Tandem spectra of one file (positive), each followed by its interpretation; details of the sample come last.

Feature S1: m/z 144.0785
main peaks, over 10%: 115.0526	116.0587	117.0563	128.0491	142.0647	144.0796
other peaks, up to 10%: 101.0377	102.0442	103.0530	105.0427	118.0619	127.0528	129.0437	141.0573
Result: Ion formula C10H10N+; adduct and structure open. RT = 8.3 min.
Annotated peaks: 115.0526: C9H7+ loss of CH3N; 127.0528: C10H7+ loss of NH3; 128.0491: C9H6N+ loss of CH4; 144.0796: C10H10N+ (precursor)

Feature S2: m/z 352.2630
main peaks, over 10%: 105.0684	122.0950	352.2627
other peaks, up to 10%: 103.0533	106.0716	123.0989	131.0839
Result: Ion C24H34NO+, likely [M+H]+ of C24H33NO; structure open. Class: Fatty Acyls. RT = 11.4 min.
Possible structures for C24H33NO [M+H]+ (probability): O=C(CCCCCCCCCc1ccccc1)NCCc1ccccc1 (in silico) (0.11); none of these (0.89)
Annotated peaks: 105.0684: C8H9+; 122.0950: C8H12N+; 352.2627: C24H34NO+ (precursor)

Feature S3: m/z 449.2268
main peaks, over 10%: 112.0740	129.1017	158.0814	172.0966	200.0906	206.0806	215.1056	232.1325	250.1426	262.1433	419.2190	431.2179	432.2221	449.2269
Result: Ion C23H33N2O7+, likely [M+H]+ of C23H32N2O7; structure open. RT = 7.1 min.
Possible structures for C23H32N2O7 [M+H]+ (probability): CCCNC1CC(=O)OC1C(O)C(=O)NC(CC(C)C)C1Cc2cccc(O)c2C(=O)O1 (0.13); CC(=O)OC(C1CCCN1)C(O)C(=O)NC(CC(C)C)C1Cc2cccc(O)c2C(=O)O1 (in silico) (0.04); none of these (0.83)
Annotated peaks: 112.0740: C6H10NO+; 129.1017: C6H13N2O+; 158.0814: C7H12NO3+; 172.0966: C8H14NO3+; 200.0906: C9H14NO4+; 206.0806: C11H12NO3+; 215.1056: C14H15O2+; 232.1325: C14H18NO2+; 250.1426: C14H20NO3+; 262.1433: C15H20NO3+; 431.2179: C23H31N2O6+ loss of H2O; 449.2269: C23H33N2O7+ (precursor)

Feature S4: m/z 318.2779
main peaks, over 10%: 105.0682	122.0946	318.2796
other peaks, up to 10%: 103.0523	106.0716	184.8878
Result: Ion formula C21H36NO+; adduct and structure open. Class: Fatty Acyls. RT = 12.3 min.
Annotated peaks: 103.0523: C8H7+; 105.0682: C8H9+; 122.0946: C8H12N+; 318.2796: C21H36NO+ (precursor)

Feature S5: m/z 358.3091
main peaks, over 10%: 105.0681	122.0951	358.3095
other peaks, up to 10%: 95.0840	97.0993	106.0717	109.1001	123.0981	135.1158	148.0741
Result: Ion C24H40NO+, likely [M+H]+ of C24H39NO; structure open. RT = 13.0 min.
Annotated peaks: 105.0681: C8H9+; 122.0951: C8H12N+; 358.3095: C24H40NO+ (precursor)

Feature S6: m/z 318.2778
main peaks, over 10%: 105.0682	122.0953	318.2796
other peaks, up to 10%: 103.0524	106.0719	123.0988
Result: Ion formula C21H36NO+; adduct and structure open. Class: Fatty Acyls. RT = 12.1 min.
Annotated peaks: 105.0682: C8H9+; 122.0953: C8H12N+; 318.2796: C21H36NO+ (precursor)

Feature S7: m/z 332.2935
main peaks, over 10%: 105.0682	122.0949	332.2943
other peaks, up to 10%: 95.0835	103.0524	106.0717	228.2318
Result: Ion formula C22H38NO+; adduct and structure open. Class: Fatty Acyls. RT = 12.8 min.
Annotated peaks: 105.0682: C8H9+; 122.0949: C8H12N+; 332.2943: C22H38NO+ (precursor)

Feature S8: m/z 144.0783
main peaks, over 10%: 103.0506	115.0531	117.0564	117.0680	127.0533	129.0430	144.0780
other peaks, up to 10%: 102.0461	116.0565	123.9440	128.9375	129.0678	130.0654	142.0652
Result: Ion formula C10H10N+; adduct and structure open. RT = 7.7 min.
Annotated peaks: 115.0531: C9H7+ loss of CH3N; 117.0680: C9H9+ loss of HCN; 127.0533: C10H7+ loss of NH3; 130.0654: C9H8N+ loss of CH2; 144.0780: C10H10N+ (precursor)

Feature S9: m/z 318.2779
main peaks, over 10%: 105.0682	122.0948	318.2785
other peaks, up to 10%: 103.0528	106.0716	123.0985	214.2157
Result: Ion formula C21H36NO+; adduct and structure open. Class: Fatty Acyls. RT = 12.1 min.
Annotated peaks: 103.0528: C8H7+; 105.0682: C8H9+; 122.0948: C8H12N+; 318.2785: C21H36NO+ (precursor)

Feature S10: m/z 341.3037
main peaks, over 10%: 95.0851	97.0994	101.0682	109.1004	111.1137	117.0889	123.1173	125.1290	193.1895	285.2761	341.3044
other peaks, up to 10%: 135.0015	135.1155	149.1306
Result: Ion formula C21H41O3+; adduct and structure open. RT = 13.4 min.
Annotated peaks: 95.0851: C7H11+; 97.0994: C7H13+; 109.1004: C8H13+; 117.0889: C6H13O2+; 123.1173: C9H15+; 135.1155: C10H15+; 149.1306: C11H17+; 285.2761: C18H37O2+ loss of C3H4O; 341.3044: C21H41O3+ (precursor)

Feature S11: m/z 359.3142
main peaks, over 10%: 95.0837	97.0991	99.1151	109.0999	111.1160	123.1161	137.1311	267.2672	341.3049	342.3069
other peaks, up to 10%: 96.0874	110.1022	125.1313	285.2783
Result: Lipid MG 18:0 (C21H42O4, [M+H]+); chains and positions are not fixed. RT = 13.6 min.
Annotated peaks: 95.0837: C7H11+; 97.0991: C7H13+; 99.1151: C7H15+; 109.0999: C8H13+; 111.1160: C8H15+; 123.1161: C9H15+; 125.1313: C9H17+; 137.1311: C10H17+; 267.2672: C18H35O+ loss of C3H8O3; 285.2783: C18H37O2+ loss of C3H6O2; 341.3049: C21H41O3+ loss of H2O

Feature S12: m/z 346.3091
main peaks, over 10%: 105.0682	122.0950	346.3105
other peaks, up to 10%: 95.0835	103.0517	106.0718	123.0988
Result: Ion C23H40NO+, likely [M+H]+ of C23H39NO; structure open. Class: Fatty Acyls. RT = 13.1 min.
Possible structures for C23H39NO [M+H]+ (probability): N-(2-phenylethyl)pentadecanamide, CCCCCCCCCCCCCCC(=O)NCCc1ccccc1 (0.05); none of these (0.95)
Annotated peaks: 105.0682: C8H9+; 122.0950: C8H12N+; 346.3105: C23H40NO+ (precursor)

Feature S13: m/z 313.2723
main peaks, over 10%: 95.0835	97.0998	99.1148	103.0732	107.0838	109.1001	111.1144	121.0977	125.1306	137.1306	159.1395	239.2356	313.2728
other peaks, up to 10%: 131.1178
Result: Ion formula C19H37O3+; adduct and structure open. RT = 12.4 min.
Annotated peaks: 95.0835: C7H11+; 97.0998: C7H13+; 99.1148: C7H15+; 103.0732: C5H11O2+; 107.0838: C8H11+; 109.1001: C8H13+; 111.1144: C8H15+; 125.1306: C9H17+; 137.1306: C10H17+; 239.2356: C16H31O+ loss of C3H6O2; 313.2728: C19H37O3+ (precursor)

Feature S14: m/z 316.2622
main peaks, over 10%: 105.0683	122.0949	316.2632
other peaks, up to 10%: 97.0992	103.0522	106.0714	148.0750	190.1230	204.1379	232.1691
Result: Ion formula C21H34NO+; adduct and structure open. Class: Fatty Acyls. RT = 11.6 min.
Annotated peaks: 105.0683: C8H9+; 122.0949: C8H12N+; 148.0750: C9H10NO+; 316.2632: C21H34NO+ (precursor)

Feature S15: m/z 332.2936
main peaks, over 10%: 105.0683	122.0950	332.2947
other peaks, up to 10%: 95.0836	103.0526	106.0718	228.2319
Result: Ion formula C22H38NO+; adduct and structure open. Class: Fatty Acyls. RT = 12.7 min.
Annotated peaks: 105.0683: C8H9+; 122.0950: C8H12N+; 332.2947: C22H38NO+ (precursor)

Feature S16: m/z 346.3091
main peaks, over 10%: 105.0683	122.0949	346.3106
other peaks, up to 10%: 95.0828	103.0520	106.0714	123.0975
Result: Ion C23H40NO+, likely [M+H]+ of C23H39NO; structure open. Class: Fatty Acyls. RT = 13.1 min.
Annotated peaks: 105.0683: C8H9+; 122.0949: C8H12N+; 346.3106: C23H40NO+ (precursor)

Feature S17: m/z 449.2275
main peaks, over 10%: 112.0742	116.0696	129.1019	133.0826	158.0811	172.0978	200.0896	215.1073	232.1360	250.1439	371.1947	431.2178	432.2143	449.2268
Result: Ion C23H33N2O7+, likely [M+H]+ of C23H32N2O7; structure open. RT = 7.2 min.
Possible structures for C23H32N2O7 [M+H]+ (probability): CCCNC1CC(=O)OC1C(O)C(=O)NC(CC(C)C)C1Cc2cccc(O)c2C(=O)O1 (0.13); CC(=O)OC(C1CCCN1)C(O)C(=O)NC(CC(C)C)C1Cc2cccc(O)c2C(=O)O1 (in silico) (0.04); none of these (0.83)
Annotated peaks: 112.0742: C6H10NO+; 116.0696: C5H10NO2+; 129.1019: C6H13N2O+; 158.0811: C7H12NO3+; 200.0896: C9H14NO4+; 371.1947: C21H27N2O4+ loss of C2H6O3; 431.2178: C23H31N2O6+ loss of H2O; 449.2268: C23H33N2O7+ (precursor)

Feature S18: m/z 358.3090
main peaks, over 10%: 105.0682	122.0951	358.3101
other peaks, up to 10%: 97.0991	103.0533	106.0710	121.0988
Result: Ion C24H40NO+, likely [M+H]+ of C24H39NO; structure open. RT = 12.9 min.
Annotated peaks: 97.0991: C7H13+; 105.0682: C8H9+; 122.0951: C8H12N+; 358.3101: C24H40NO+ (precursor)

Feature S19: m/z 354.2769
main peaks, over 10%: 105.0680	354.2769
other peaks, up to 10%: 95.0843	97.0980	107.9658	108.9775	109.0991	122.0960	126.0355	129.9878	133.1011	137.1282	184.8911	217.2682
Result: Ion C22H37NNaO+, likely [M+Na]+ of C22H37NO; structure open. Class: Fatty Acyls. This ion alone may not settle the call. RT = 12.8 min.
Annotated peaks: 95.0843: C7H11+; 122.0960: C8H12N+; 133.1011: C10H13+; 354.2769: C22H37NNaO+ (precursor)

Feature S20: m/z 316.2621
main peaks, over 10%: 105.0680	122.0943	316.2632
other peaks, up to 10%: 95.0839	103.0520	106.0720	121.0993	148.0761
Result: Ion formula C21H34NO+; adduct and structure open. Class: Fatty Acyls. RT = 11.5 min.
Annotated peaks: 105.0680: C8H9+; 122.0943: C8H12N+; 316.2632: C21H34NO+ (precursor)

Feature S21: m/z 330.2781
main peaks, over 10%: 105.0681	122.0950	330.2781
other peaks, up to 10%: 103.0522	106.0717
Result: Ion formula C22H36NO+; adduct and structure open. RT = 12.0 min.
Annotated peaks: 105.0681: C8H9+; 122.0950: C8H12N+; 330.2781: C22H36NO+ (precursor)

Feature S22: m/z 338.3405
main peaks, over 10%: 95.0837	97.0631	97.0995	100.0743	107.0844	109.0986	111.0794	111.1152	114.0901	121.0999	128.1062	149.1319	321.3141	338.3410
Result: [M+H]+ of C22H43NO. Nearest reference: FA 22:1 amide; the fit is partial. (fatty acid amide). RT = 14.2 min.
Annotated peaks: 95.0837: C7H11+; 97.0995: C7H13+; 100.0743: C5H10NO+; 107.0844: C8H11+; 109.0986: C8H13+; 111.1152: C8H15+; 114.0901: C6H12NO+; 121.0999: C9H13+; 128.1062: C7H14NO+; 149.1319: C11H17+; 321.3141: C22H41O+ loss of NH3; 338.3410: C22H44NO+ (precursor)

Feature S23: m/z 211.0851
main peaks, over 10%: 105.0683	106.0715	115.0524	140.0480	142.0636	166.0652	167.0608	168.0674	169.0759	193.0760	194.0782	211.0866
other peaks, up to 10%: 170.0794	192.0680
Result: [M+H]+ of C13H10N2O: 1-acetyl beta carboline, CC(=O)c1nccc2c1[nH]c1ccccc12. Class: Harmala alkaloids. RT = 7.1 min.
Possible structures for C13H10N2O [M+H]+ (probability): 1-acetyl beta carboline, CC(=O)c1nccc2c1[nH]c1ccccc12 (0.91); none of these (0.09)
Annotated peaks: 115.0524: C9H7+ loss of C4H4N2O; 140.0480: C10H6N+ loss of C3H5NO; 142.0636: C10H8N+ loss of C3H3NO; 166.0652: C12H8N+ loss of CH3NO; 169.0759: C11H9N2+ loss of C2H2O; 193.0760: C13H9N2+ loss of H2O; 211.0866: C13H11N2O+ (precursor)

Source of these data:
Organism: Xenorhabdus
Mass spectrometer: impact
Preparation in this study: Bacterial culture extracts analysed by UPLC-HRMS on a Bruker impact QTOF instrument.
Study: Xenorhabdus Photorhabdus GoetheUni
